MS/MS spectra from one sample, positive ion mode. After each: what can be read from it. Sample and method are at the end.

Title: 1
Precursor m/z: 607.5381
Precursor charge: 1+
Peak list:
x:191.1786 int:100.0
x:409.3820 int:74.8 ion:C27H50FO+
x:441.3706 int:39.6 ion:C23H46FN6O+
x:205.1952 int:15.6
x:203.1805 int:15.5
x:410.3843 int:14.6
x:177.1631 int:14.1
x:442.3744 int:13.6
x:189.1654 int:13.5
x:192.1835 int:12.5
x:217.1961 int:11.5
x:121.1018 int:11.3
x:229.1943 int:10.8
x:149.1324 int:9.3
x:135.1144 int:8.6
x:423.3624 int:8.0 ion:C23H44FN6+
x:251.1973 int:7.6
x:175.1461 int:7.6 ion:C13H19+
x:95.0842 int:7.2 ion:C7H11+
x:231.2076 int:6.9 ion:C17H27+
x:233.1929 int:6.4
x:137.1335 int:6.2 ion:C10H17+
Formula C35H67FN6O ([M+H]+), rings plus double bonds: 5. No structure assigned. Retention 16.7 min.

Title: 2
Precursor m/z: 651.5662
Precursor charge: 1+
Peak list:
x:409.3799 int:100.0 ion:C25H49N2O2+
x:423.3945 int:19.0 ion:C26H51N2O2+
x:410.3863 int:18.9
x:191.1782 int:17.0
x:601.4847 int:15.9
x:149.1338 int:14.3
x:219.2114 int:13.3 ion:C16H27+
x:205.1945 int:12.8 ion:C15H25+
x:217.1961 int:11.8 ion:C16H25+
x:602.4803 int:10.1
x:229.1955 int:9.8 ion:C17H25+
x:137.1303 int:9.8 ion:C10H17+
x:271.2388 int:8.9
x:109.1014 int:8.5 ion:C8H13+
x:427.4000 int:8.4
x:135.1164 int:7.2 ion:C10H15+
x:189.1678 int:6.8
x:409.4284 int:6.6
x:167.1110 int:6.4
x:231.2173 int:6.4
x:203.1797 int:6.3 ion:C15H23+
x:285.2602 int:6.3 ion:C21H33+
The ion is C39H75N2O5+. This ion alone may not settle the call. Retention 19.7 min.

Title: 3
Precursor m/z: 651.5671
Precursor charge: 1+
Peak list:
x:409.3822 int:100.0 ion:C25H49N2O2+
x:423.3989 int:23.4
x:601.4904 int:20.9
x:410.3851 int:20.8
x:191.1821 int:16.3
x:219.2127 int:15.3 ion:C16H27+
x:137.1322 int:15.2 ion:C10H17+
x:109.1016 int:14.9 ion:C8H13+
x:271.2486 int:11.5
x:285.2526 int:10.5 ion:C16H33N2O2+
x:175.1446 int:8.6 ion:C8H19N2O2+
x:602.4930 int:8.0
x:205.1963 int:7.0 ion:C15H25+
x:88.0741 int:6.7 ion:C4H10NO+
x:149.1322 int:6.5
x:133.1028 int:6.4 ion:C10H13+
x:123.1160 int:6.1 ion:C9H15+
x:179.1794 int:5.8 ion:C13H23+
x:151.1500 int:5.5
x:201.1623 int:5.5 ion:C15H21+
x:215.1785 int:5.5 ion:C16H23+
x:299.2687 int:5.2 ion:C17H35N2O2+
The ion is C39H75N2O5+. This ion alone may not settle the call. Retention 19.7 min.

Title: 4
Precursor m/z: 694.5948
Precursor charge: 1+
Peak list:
x:409.3876 int:100.0
x:410.3851 int:46.8
x:205.1964 int:27.0
x:191.1799 int:17.2
x:123.1163 int:16.2 ion:C9H15+
x:397.3810 int:15.7
x:203.1827 int:14.8
x:88.0747 int:14.0 ion:C4H10NO+
x:137.1323 int:12.5 ion:C10H17+
x:251.1494 int:12.2
x:677.4612 int:11.9
x:243.2114 int:10.9
x:177.1673 int:9.7
x:95.0841 int:9.3 ion:C7H11+
x:282.1327 int:9.3
x:251.1375 int:8.9 ion:C14H17F2N2+
x:231.2126 int:8.6
x:175.1482 int:7.8
x:204.1862 int:7.8 ion:C10H23FN3+
x:425.3956 int:7.8
x:267.1949 int:7.8
x:109.0977 int:7.7
Level 4: C39H73F2N7O | [M+H]+. Retention 17.6 min.

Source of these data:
Species: Euphorbia globosa
MS platform: Maxis II q-TOF
Preparation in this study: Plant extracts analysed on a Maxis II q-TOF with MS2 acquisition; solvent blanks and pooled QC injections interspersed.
Data set: Various plant parts
